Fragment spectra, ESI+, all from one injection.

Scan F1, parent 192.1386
#1 192.1385 [92] C12H18NO+ (precursor)
#2 128.0196 [10]
#3 119.0494 [100] C8H7O+ (C4H11N lost)
#4 110.0089 [3]
#5 109.0649 [2]
#6 100.0758 [5] C5H10NO+ (C7H8 lost)
#7 91.0544 [3]
Which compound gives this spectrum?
Composition C12H18NO+; not identified further. Likely class: Benzene and substituted derivatives. Estimated probability 1.00. It comes off at 232 s.

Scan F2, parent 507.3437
#1 507.3435 [3] C28H47N2O6+ (precursor)
#2 489.3325 [16] C28H45N2O5+ (H2O lost)
#3 471.3221 [70] C28H43N2O4+ (2 H2O lost)
#4 454.2955 [34] C28H40NO4+ (2 H2O + NH3 lost)
#5 339.2687 [45] C24H35O+
#6 321.2580 [37]
#7 297.2216 [8] C21H29O+
#8 295.2419 [5] C22H31+
#9 243.1747 [3]
#10 239.1792 [6] C18H23+
#11 229.1590 [7] C16H21O+
#12 227.1799 [5] C17H23+
#13 225.1640 [6] C17H21+
#14 215.1797 [8] C16H23+
#15 213.1638 [5] C16H21+
#16 211.1483 [7] C16H19+
#17 201.1636 [4] C15H21+
#18 199.1487 [4]
#19 187.1480 [4]
#20 175.1476 [5] C13H19+
#21 161.1328 [6] C12H17+
#22 159.1176 [4] C12H15+
#23 149.1327 [4]
#24 147.1171 [3]
#25 135.1169 [9] C10H15+
#26 133.1011 [3]
#27 133.0609 [100] C4H9N2O3+
#28 125.0964 [3]
#29 121.1012 [5] C9H13+
#30 119.0859 [4]
#31 109.1011 [4] C8H13+
#32 107.0856 [6] C8H11+
#33 95.0857 [3]
#34 88.0395 [7] C3H6NO2+
#35 87.0555 [24] C3H7N2O+
#36 81.0700 [5] C6H9+
Which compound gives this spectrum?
Asn-UDCA, CC(CCC(=O)NC(CC(N)=O)C(=O)O)C1CCC2C3C(O)CC4CC(O)CCC4(C)C3CCC12C or a close isomer (C28H46N2O6, [M+H]+). Likely class: Steroids and steroid derivatives. Estimated probability 0.94. It comes off at 248 s.

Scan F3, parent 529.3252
#1 529.3251 [100] C28H46N2NaO6+ (precursor)
#2 512.2986 [21] C28H43NNaO6+ (NH3 lost)
#3 511.3121 [2]
#4 494.2885 [1]
#5 440.3162 [2] C28H42NO3+ (H4NNaO3 lost)
#6 414.2976 [1] C24H41NNaO3+
#7 397.2720 [8] C24H38NaO3+
#8 396.2866 [1]
#9 392.8819 [1]
#10 324.8935 [1]
#11 312.0486 [1]
#12 312.0179 [1]
#13 310.3024 [1]
#14 156.0270 [4] C4H7NNaO4+
#15 155.0429 [19] C4H8N2NaO3+
#16 138.0160 [2] C4H5NNaO3+
Annotation?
Asn-UDCA, CC(CCC(=O)NC(CC(N)=O)C(=O)O)C1CCC2C3C(O)CC4CC(O)CCC4(C)C3CCC12C or a close isomer (C28H46N2O6, [M+Na]+). Likely class: Steroids and steroid derivatives. Estimated probability 0.93. It comes off at 249 s.
Chance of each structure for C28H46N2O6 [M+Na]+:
- 0.13 Asn-UDCA, CC(CCC(=O)NC(CC(N)=O)C(=O)O)C1CCC2C3C(O)CC4CC(O)CCC4(C)C3CCC12C
- 0.87 none of these

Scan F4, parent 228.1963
#1 228.1964 [17] C13H26NO2+ (precursor)
#2 211.1695 [10] C13H23O2+ (NH3 lost)
#3 210.1860 [3]
#4 193.1589 [33] C13H21O+ (H2O + NH3 lost)
#5 175.1484 [83] C13H19+ (2 H2O + NH3 lost)
#6 155.1069 [3]
#7 151.1484 [12] C11H19+ (C2H7NO2 lost)
#8 151.1122 [4] C10H15O+ (C3H11NO lost)
#9 149.1329 [7] C11H17+ (C2H9NO2 lost)
#10 147.1170 [14] C11H15+ (C2H11NO2 lost)
#11 137.0963 [10]
#12 135.1171 [8] C10H15+ (C3H11NO2 lost)
#13 133.1013 [25] C10H13+ (C3H13NO2 lost)
#14 129.0916 [3]
#15 125.0964 [3]
#16 123.1171 [7] C9H15+
#17 123.0805 [6] C8H11O+
#18 121.1014 [6] C9H13+
#19 119.0857 [18] C9H11+
#20 115.0756 [2]
#21 111.1172 [4] C8H15+
#22 111.0805 [12] C7H11O+
#23 109.1013 [67] C8H13+
#24 107.0857 [9] C8H11+
#25 105.0701 [6] C8H9+
#26 99.0806 [5] C6H11O+
#27 97.1014 [28] C7H13+
#28 97.0650 [8] C6H9O+
#29 95.0857 [100] C7H11+
#30 93.0700 [12] C7H9+
#31 91.0543 [4] C7H7+
#32 90.9768 [4]
#33 85.0649 [6] C5H9O+
#34 83.0858 [37] C6H11+
#35 81.0702 [38] C6H9+
#36 79.0546 [5] C6H7+
What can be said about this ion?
Composition C13H26NO2+; not identified further. Estimated probability 1.00. It comes off at 257 s.

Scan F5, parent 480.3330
#1 462.3220 [8] C27H44NO5+ (H2O lost)
#2 444.3116 [100] C27H42NO4+ (2 H2O lost)
#3 426.3005 [3]
#4 339.2689 [42] C24H35O+
#5 321.2583 [31] C24H33+
#6 297.2217 [4]
#7 257.1907 [3]
#8 243.1746 [4] C17H23O+
#9 239.1796 [4] C18H23+
#10 229.1949 [4] C17H25+
#11 229.1595 [9] C16H21O+
#12 227.1795 [5] C17H23+
#13 225.1641 [5] C17H21+
#14 215.1798 [10] C16H23+
#15 213.1640 [5] C16H21+
#16 211.1486 [8] C16H19+
#17 203.1432 [5] C14H19O+
#18 201.1641 [5] C15H21+
#19 199.1484 [4]
#20 188.0919 [6] C8H14NO4+
#21 175.1483 [4] C13H19+
#22 161.1329 [6] C12H17+
#23 159.1172 [5] C12H15+
#24 149.1329 [5] C11H17+
#25 147.1170 [6] C11H15+
#26 145.1016 [3]
#27 135.1170 [7] C10H15+
#28 133.1013 [5] C10H13+
#29 121.1013 [5] C9H13+
#30 119.0857 [3]
#31 109.1013 [4]
#32 107.0857 [6] C8H11+
#33 106.0501 [64] C3H8NO3+
#34 95.0856 [4]
#35 88.0395 [7] C3H6NO2+
#36 81.0702 [5] C6H9+
Best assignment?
Ion C27H46NO6+, likely [M+H]+ of C27H45NO6; structure open. Estimated probability 0.99. It comes off at 260 s.

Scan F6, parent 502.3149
#1 502.3147 [100] C27H45NNaO6+ (precursor)
#2 484.3695 [1]
#3 484.3038 [11] C27H43NNaO5+ (H2O lost)
#4 466.2949 [2]
#5 440.3109 [1]
#6 397.2722 [21] C24H38NaO3+
#7 161.0591 [1]
#8 128.0320 [7] C3H7NNaO3+
#9 92.9712 [1]
What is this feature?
Ion C27H45NNaO6+, likely [M+Na]+ of C27H45NO6; structure open. Likely class: Steroids and steroid derivatives. Estimated probability 0.96. It comes off at 261 s.

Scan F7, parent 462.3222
#1 462.3204 [6] C27H44NO5+ (precursor)
#2 444.3114 [100] C27H42NO4+ (H2O lost)
#3 339.2687 [44] C24H35O+
#4 321.2582 [35] C24H33+
#5 297.2209 [5] C21H29O+
#6 243.2115 [4]
#7 243.1748 [5] C17H23O+
#8 239.1793 [5] C18H23+
#9 229.1597 [9] C16H21O+
#10 227.1803 [5] C17H23+
#11 225.1638 [8] C17H21+
#12 215.1803 [13] C16H23+
#13 213.1644 [4] C16H21+
#14 211.1484 [10] C16H19+
#15 203.1429 [5] C14H19O+
#16 201.1636 [7] C15H21+
#17 199.1482 [4]
#18 188.0924 [6] C8H14NO4+
#19 185.1327 [4]
#20 177.1274 [4]
#21 175.1483 [4] C13H19+
#22 173.1327 [4] C13H17+
#23 161.1328 [8] C12H17+
#24 147.1169 [6] C11H15+
#25 145.1013 [4]
#26 135.1163 [7] C10H15+
#27 133.1013 [6] C10H13+
#28 121.1011 [4]
#29 119.0858 [4] C9H11+
#30 109.1012 [5] C8H13+
#31 107.0856 [5] C8H11+
#32 106.0500 [67] C3H8NO3+
#33 95.0857 [5] C7H11+
#34 93.0702 [4]
#35 88.0396 [8] C3H6NO2+
#36 81.0702 [5] C6H9+
What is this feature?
Ser-CDCA, CC(CCC(=O)NC(CO)C(=O)O)C1CCC2C3C(O)CC4CC(O)CCC4(C)C3CCC12C or a close isomer (C27H45NO6, [M+H-H2O]+). Likely class: Steroids and steroid derivatives. Estimated probability 0.90. It comes off at 261 s.

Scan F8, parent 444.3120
#1 444.3113 [100] C27H42NO4+ (precursor)
#2 339.2691 [72] C24H35O+
#3 321.2582 [45] C24H33+
#4 243.1735 [6]
#5 239.1804 [7] C18H23+
#6 231.1749 [6] C16H23O+
#7 229.1951 [6] C17H25+
#8 229.1597 [15] C16H21O+
#9 227.1801 [7] C17H23+
#10 225.1642 [11] C17H21+
#11 215.1804 [18] C16H23+
#12 213.1645 [6] C16H21+
#13 211.1488 [15] C16H19+
#14 203.1434 [8] C14H19O+
#15 201.1636 [10] C15H21+
#16 199.1481 [7] C15H19+
#17 189.1641 [6] C14H21+
#18 188.0915 [10] C8H14NO4+
#19 187.1487 [8] C14H19+
#20 185.1328 [11] C14H17+
#21 175.1474 [6]
#22 173.1334 [6] C13H17+
#23 161.1329 [9] C12H17+
#24 159.1169 [9] C12H15+
#25 149.1328 [11] C11H17+
#26 147.1171 [10] C11H15+
#27 135.1171 [19] C10H15+
#28 133.1013 [10] C10H13+
#29 121.1013 [11] C9H13+
#30 119.0856 [9] C9H11+
#31 109.1015 [6] C8H13+
#32 107.0859 [15] C8H11+
#33 106.0500 [96] C3H8NO3+
#34 95.0855 [9] C7H11+
#35 88.0395 [15] C3H6NO2+
#36 81.0702 [12] C6H9+
Annotation?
Composition C27H42NO4+; not identified further. Estimated probability 1.00. Possibly an in-source product of F5. It comes off at 261 s.

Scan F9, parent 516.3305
#1 516.3302 [100] C28H47NNaO6+ (precursor)
#2 498.3191 [7] C28H45NNaO5+ (H2O lost)
#3 454.3290 [9] C27H45NNaO3+ (CH2O3 lost)
#4 397.2717 [15] C24H38NaO3+
#5 312.0303 [1]
#6 158.9633 [1]
#7 142.0479 [10] C4H9NNaO3+
#8 124.0373 [1] C4H7NNaO2+
#9 108.9380 [1]
#10 78.0082 [1]
#11 78.0040 [1]
What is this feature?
Neutral formula C28H47NO6 ([M+Na]+); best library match Thr-DCA, SMILES CC(O)C(NC(=O)CCC(C)C1CCC2C3CCC4CC(O)CCC4(C)C3CC(O)C12C)C(=O)O. Isomers are not excluded. It comes off at 271 s.

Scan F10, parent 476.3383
#1 476.3394 [8] C28H46NO5+ (precursor)
#2 458.3271 [100] C28H44NO4+ (H2O lost)
#3 440.3160 [5] C28H42NO3+ (2 H2O lost)
#4 339.2689 [45] C24H35O+
#5 321.2581 [32]
#6 297.2213 [6] C21H29O+
#7 243.1754 [3]
#8 239.1797 [6] C18H23+
#9 229.1954 [6] C17H25+
#10 229.1591 [10] C16H21O+
#11 227.1799 [4] C17H23+
#12 225.1642 [8] C17H21+
#13 215.1794 [11] C16H23+
#14 213.1639 [6] C16H21+
#15 211.1492 [7] C16H19+
#16 203.1435 [4] C14H19O+
#17 202.1077 [6] C9H16NO4+
#18 201.1637 [5] C15H21+
#19 199.1481 [4]
#20 187.1480 [4]
#21 161.1327 [5] C12H17+
#22 159.1177 [6] C12H15+
#23 149.1326 [4] C11H17+
#24 147.1168 [5] C11H15+
#25 145.1015 [4]
#26 135.1170 [8] C10H15+
#27 133.1016 [4]
#28 120.0657 [96] C4H10NO3+
#29 119.0855 [4]
#30 109.1016 [4]
#31 107.0858 [5] C8H11+
#32 102.0551 [26] C4H8NO2+
#33 95.0857 [5] C7H11+
#34 93.0700 [4]
#35 89.0598 [5]
#36 81.0701 [5] C6H9+
What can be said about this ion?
Composition C28H46NO5+; not identified further. Likely class: Steroids and steroid derivatives. Estimated probability 1.00. It comes off at 271 s.

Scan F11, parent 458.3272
#1 458.3272 [74] C28H44NO4+ (precursor)
#2 440.3160 [4]
#3 339.2689 [43] C24H35O+
#4 321.2588 [31] C24H33+
#5 297.2551 [4]
#6 297.2212 [6] C21H29O+
#7 262.9229 [4]
#8 239.1801 [5] C18H23+
#9 229.1960 [5] C17H25+
#10 229.1593 [7] C16H21O+
#11 227.1789 [4] C17H23+
#12 225.1644 [7] C17H21+
#13 215.1797 [11] C16H23+
#14 213.1645 [6] C16H21+
#15 211.1488 [10] C16H19+
#16 203.1429 [4]
#17 202.1075 [8] C9H16NO4+
#18 201.1641 [7] C15H21+
#19 187.1482 [5] C14H19+
#20 185.1326 [4] C14H17+
#21 175.1483 [5] C13H19+
#22 173.1333 [4]
#23 161.1327 [8] C12H17+
#24 159.1168 [7] C12H15+
#25 147.1171 [8] C11H15+
#26 145.1013 [5] C11H13+
#27 135.1171 [8] C10H15+
#28 133.1016 [5] C10H13+
#29 121.1013 [5] C9H13+
#30 120.0657 [100] C4H10NO3+
#31 119.0856 [4]
#32 109.1017 [6] C8H13+
#33 107.0856 [9] C8H11+
#34 102.0551 [33] C4H8NO2+
#35 95.0857 [6] C7H11+
#36 81.0700 [4]
Annotation?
Composition C28H44NO4+; not identified further. Likely class: Steroids and steroid derivatives. Estimated probability 1.00. Possibly an in-source product of F10. It comes off at 272 s.

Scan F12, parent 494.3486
#1 476.3380 [8] C28H46NO5+ (H2O lost)
#2 458.3271 [100] C28H44NO4+ (2 H2O lost)
#3 440.3156 [4] C28H42NO3+ (3 H2O lost)
#4 339.2689 [42]
#5 321.2581 [27]
#6 297.2216 [4]
#7 243.1741 [4] C17H23O+
#8 239.1795 [4] C18H23+
#9 229.1948 [3] C17H25+
#10 229.1596 [7] C16H21O+
#11 227.1793 [4] C17H23+
#12 225.1638 [6] C17H21+
#13 215.1798 [12] C16H23+
#14 213.1642 [5] C16H21+
#15 211.1488 [7] C16H19+
#16 203.1431 [3] C14H19O+
#17 202.1076 [6] C9H16NO4+
#18 201.1638 [4] C15H21+
#19 187.1488 [3] C14H19+
#20 185.1330 [3] C14H17+
#21 175.1488 [3] C13H19+
#22 161.1326 [5] C12H17+
#23 159.1171 [4] C12H15+
#24 149.1330 [4] C11H17+
#25 147.1172 [5] C11H15+
#26 145.1015 [4] C11H13+
#27 135.1169 [6] C10H15+
#28 133.1012 [5] C10H13+
#29 121.1013 [5] C9H13+
#30 120.0657 [83] C4H10NO3+
#31 119.0857 [3] C9H11+
#32 109.1013 [4] C8H13+
#33 107.0855 [5] C8H11+
#34 102.0551 [25] C4H8NO2+
#35 95.0857 [3] C7H11+
#36 81.0702 [4] C6H9+
Annotation?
Neutral formula C28H47NO6 ([M+H]+); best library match Thr-DCA, SMILES CC(O)C(NC(=O)CCC(C)C1CCC2C3CCC4CC(O)CCC4(C)C3CC(O)C12C)C(=O)O. The spectrum does not separate it from Thr-HDCA (CC(O)C(NC(=O)CCC(C)C1CCC2C3CC(O)C4CC(O)CCC4(C)C3CCC12C)C(=O)O). It comes off at 275 s.

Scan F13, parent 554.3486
#1 536.3373 [70] C33H46NO5+ (H2O lost)
#2 339.2686 [41] C24H35O+
#3 321.2581 [32] C24H33+
#4 280.1180 [5] C14H18NO5+
#5 239.1791 [5] C18H23+
#6 229.1957 [4]
#7 229.1593 [8] C16H21O+
#8 227.1791 [5] C17H23+
#9 225.1643 [6] C17H21+
#10 217.1597 [5] C15H21O+
#11 215.1800 [10] C16H23+
#12 213.1637 [7] C16H21+
#13 211.1486 [11] C16H19+
#14 201.1646 [4] C15H21+
#15 199.1481 [5] C15H19+
#16 198.0764 [100] C9H12NO4+
#17 185.1331 [5] C14H17+
#18 181.0496 [34] C9H9O4+
#19 173.1327 [4]
#20 161.1329 [6] C12H17+
#21 159.1167 [7] C12H15+
#22 157.1018 [4] C12H13+
#23 152.0709 [50] C8H10NO2+
#24 149.1327 [5] C11H17+
#25 147.1174 [6] C11H15+
#26 145.1013 [4] C11H13+
#27 139.0394 [5] C7H7O3+
#28 135.1169 [8] C10H15+
#29 135.0449 [4] C8H7O2+
#30 133.1013 [6] C10H13+
#31 121.1015 [5] C9H13+
#32 119.0857 [5] C9H11+
#33 109.1013 [5] C8H13+
#34 107.0856 [7] C8H11+
#35 105.0697 [4]
#36 81.0702 [6] C6H9+
Identity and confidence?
Composition C33H48NO6+; not identified further. Likely class: Steroids and steroid derivatives. Estimated probability 1.00. It comes off at 283 s.

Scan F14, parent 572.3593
#1 554.3478 [6] C33H48NO6+ (H2O lost)
#2 536.3373 [92] C33H46NO5+ (2 H2O lost)
#3 339.2687 [38] C24H35O+
#4 321.2580 [29] C24H33+
#5 297.2213 [5] C21H29O+
#6 280.1181 [5] C14H18NO5+
#7 239.1794 [5] C18H23+
#8 229.1943 [5]
#9 229.1596 [8] C16H21O+
#10 227.1800 [5] C17H23+
#11 225.1638 [7] C17H21+
#12 215.1798 [10] C16H23+
#13 213.1642 [7] C16H21+
#14 211.1484 [11] C16H19+
#15 203.1429 [4]
#16 201.1638 [5] C15H21+
#17 199.1483 [5] C15H19+
#18 198.0763 [100] C9H12NO4+
#19 185.1326 [5] C14H17+
#20 181.0497 [34] C9H9O4+
#21 161.1327 [6] C12H17+
#22 159.1171 [7] C12H15+
#23 152.0708 [45] C8H10NO2+
#24 149.1326 [4] C11H17+
#25 147.1170 [5] C11H15+
#26 145.1012 [4]
#27 139.0391 [7] C7H7O3+
#28 135.1170 [6] C10H15+
#29 135.0442 [5] C8H7O2+
#30 133.1013 [5] C10H13+
#31 121.1014 [5] C9H13+
#32 119.0857 [4] C9H11+
#33 109.1013 [5] C8H13+
#34 107.0855 [6] C8H11+
#35 95.0856 [4]
#36 81.0701 [5] C6H9+
Which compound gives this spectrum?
Ldopa-udca, CC(CCC(=O)NC(Cc1ccc(O)c(O)c1)C(=O)O)C1CCC2C3C(O)CC4CC(O)CCC4(C)C3CCC12C or a close isomer (C33H49NO7, [M+H]+). Likely class: Steroids and steroid derivatives. Estimated probability 0.94. It comes off at 286 s.

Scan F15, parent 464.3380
#1 446.3277 [6] C27H44NO4+ (H2O lost)
#2 428.3166 [100] C27H42NO3+ (2 H2O lost)
#3 339.2687 [34] C24H35O+
#4 321.2584 [26] C24H33+
#5 243.1746 [4] C17H23O+
#6 239.1802 [5] C18H23+
#7 229.1948 [4] C17H25+
#8 229.1592 [7] C16H21O+
#9 227.1801 [4] C17H23+
#10 225.1646 [6] C17H21+
#11 215.1797 [11] C16H23+
#12 213.1639 [5] C16H21+
#13 211.1485 [8] C16H19+
#14 203.1434 [5] C14H19O+
#15 201.1640 [7] C15H21+
#16 199.1480 [4] C15H19+
#17 189.1645 [4] C14H21+
#18 187.1485 [4] C14H19+
#19 177.1280 [4] C12H17O+
#20 175.1482 [4] C13H19+
#21 173.1326 [4] C13H17+
#22 172.0969 [9] C8H14NO3+
#23 161.1324 [8] C12H17+
#24 159.1169 [6] C12H15+
#25 149.1327 [6] C11H17+
#26 147.1169 [6] C11H15+
#27 135.1168 [8] C10H15+
#28 133.1014 [4] C10H13+
#29 121.1011 [6] C9H13+
#30 119.0857 [4] C9H11+
#31 109.1013 [4] C8H13+
#32 107.0858 [7] C8H11+
#33 105.0704 [4] C8H9+
#34 95.0859 [4] C7H11+
#35 90.0551 [41] C3H8NO2+
#36 81.0702 [5] C6H9+
Which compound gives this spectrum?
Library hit: Ala-DCA; C27H45NO5; [M+H]+; CC(NC(=O)CCC(C)C1CCC2C3CCC4CC(O)CCC4(C)C3CC(O)C12C)C(=O)O. The isomer Ala-HDCA (CC(NC(=O)CCC(C)C1CCC2C3CC(O)C4CC(O)CCC4(C)C3CCC12C)C(=O)O) fits about as well. It comes off at 289 s.

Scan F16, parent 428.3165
#1 428.3167 [100] C27H42NO3+ (precursor)
#2 339.2691 [47] C24H35O+ (C3H7NO2 lost)
#3 321.2575 [35] C24H33+
#4 297.2232 [5]
#5 266.1750 [6] C15H24NO3+
#6 243.2114 [5] C18H27+
#7 243.1745 [8] C17H23O+
#8 239.1797 [6] C18H23+
#9 229.1949 [8] C17H25+
#10 229.1593 [12] C16H21O+
#11 227.1799 [6] C17H23+
#12 225.1646 [9] C17H21+
#13 215.1797 [19] C16H23+
#14 213.1639 [9] C16H21+
#15 211.1483 [16] C16H19+
#16 203.1436 [5] C14H19O+
#17 201.1640 [9] C15H21+
#18 199.1482 [7] C15H19+
#19 189.1638 [4] C14H21+
#20 185.1330 [5] C14H17+
#21 175.1482 [6] C13H19+
#22 173.1331 [5] C13H17+
#23 172.0973 [12] C8H14NO3+
#24 161.1327 [7] C12H17+
#25 159.1172 [8] C12H15+
#26 149.1331 [6] C11H17+
#27 147.1173 [11] C11H15+
#28 145.1007 [5] C11H13+
#29 135.1169 [9] C10H15+
#30 121.1012 [7] C9H13+
#31 119.0854 [6] C9H11+
#32 109.1015 [7] C8H13+
#33 107.0857 [10] C8H11+
#34 95.0855 [8] C7H11+
#35 90.0551 [58] C3H8NO2+
#36 81.0701 [9] C6H9+
Identity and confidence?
Composition C27H42NO3+; not identified further. Likely class: Steroids and steroid derivatives. Estimated probability 1.00. Possibly an in-source product of F15. It comes off at 291 s.

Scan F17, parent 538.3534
#1 538.3499 [4] C33H48NO5+ (precursor)
#2 520.3431 [77] C33H46NO4+ (H2O lost)
#3 339.2688 [43] C24H35O+
#4 321.2583 [36] C24H33+
#5 297.2217 [6] C21H29O+
#6 264.1233 [6] C14H18NO4+
#7 243.1744 [4]
#8 239.1796 [6] C18H23+
#9 229.1944 [4]
#10 229.1592 [11] C16H21O+
#11 227.1795 [5] C17H23+
#12 225.1642 [9] C17H21+
#13 215.1801 [11] C16H23+
#14 213.1639 [6] C16H21+
#15 211.1490 [10] C16H19+
#16 201.1639 [7] C15H21+
#17 199.1484 [5] C15H19+
#18 182.0815 [100] C9H12NO3+
#19 175.1487 [6] C13H19+
#20 173.1325 [4]
#21 165.0549 [49] C9H9O3+
#22 161.1328 [7] C12H17+
#23 159.1174 [7] C12H15+
#24 149.1324 [5] C11H17+
#25 147.1169 [5] C11H15+
#26 147.0442 [5] C9H7O2+
#27 136.0760 [53] C8H10NO+
#28 135.1168 [8] C10H15+
#29 133.1013 [7] C10H13+
#30 123.0443 [4] C7H7O2+
#31 121.1014 [6] C9H13+
#32 119.0858 [6] C9H11+
#33 109.1013 [4] C8H13+
#34 107.0858 [9] C8H11+
#35 95.0856 [4]
#36 81.0702 [4] C6H9+
Best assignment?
Composition C33H48NO5+; not identified further. Estimated probability 1.00. It comes off at 299 s.

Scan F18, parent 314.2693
#1 296.2588 [56] C18H34NO2+ (H2O lost)
#2 286.1091 [7]
#3 279.2323 [100] C18H31O2+ (H2O + NH3 lost)
#4 268.0967 [26]
#5 261.2208 [23] C18H29O+ (2 H2O + NH3 lost)
#6 243.2116 [13] C18H27+ (H9NO3 lost)
#7 233.2275 [7] C17H29+ (CH7NO3 lost)
#8 187.1335 [35] C10H19O3+
#9 186.1490 [20] C10H20NO2+
#10 173.1324 [6]
#11 173.1178 [37] C9H17O3+
#12 172.1335 [61] C9H18NO2+
#13 170.1546 [15] C10H20NO+
#14 170.1179 [18] C9H16NO2+
#15 169.1228 [22] C10H17O2+
#16 155.1071 [30] C9H15O2+
#17 153.1275 [25] C10H17O+
#18 153.0918 [5] C9H13O2+
#19 149.1328 [5] C11H17+
#20 137.0968 [10] C9H13O+
#21 135.1168 [32] C10H15+
#22 133.1021 [14] C10H13+
#23 127.1118 [36] C8H15O+
#24 125.0963 [9] C8H13O+
#25 123.1170 [29] C9H15+
#26 121.1017 [11] C9H13+
#27 119.0860 [14] C9H11+
#28 111.0809 [8] C7H11O+
#29 109.1014 [47] C8H13+
#30 107.0860 [18] C8H11+
#31 97.1016 [12] C7H13+
#32 95.0856 [25] C7H11+
#33 93.0704 [16] C7H9+
#34 83.0859 [14] C6H11+
#35 81.0702 [26] C6H9+
#36 79.0547 [7] C6H7+
Identity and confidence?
Composition C18H36NO3+; not identified further. Likely class: Fatty Acyls. Estimated probability 1.00. It comes off at 299 s.

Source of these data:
MS platform: Q Exactive
Preparation in this study: Bile acids coupled to amino acids using ethyl chloroformate and triethylamine with NaHCO3 or NaOH; mixtures analysed by positive mode LC-MS/MS on a Q Exactive.
Method: Q Exactive, positive mode LC-MS/MS
Run type: standard
Material: synthetic conjugated bile acid mixture (bile acids CA, CDCA, DCA, HDCA, UDCA, aMCA, bMCA, gMCA with amino acids)
Project: Synthetic Conjugated Bile Acid Mixtures qexactive
MassIVE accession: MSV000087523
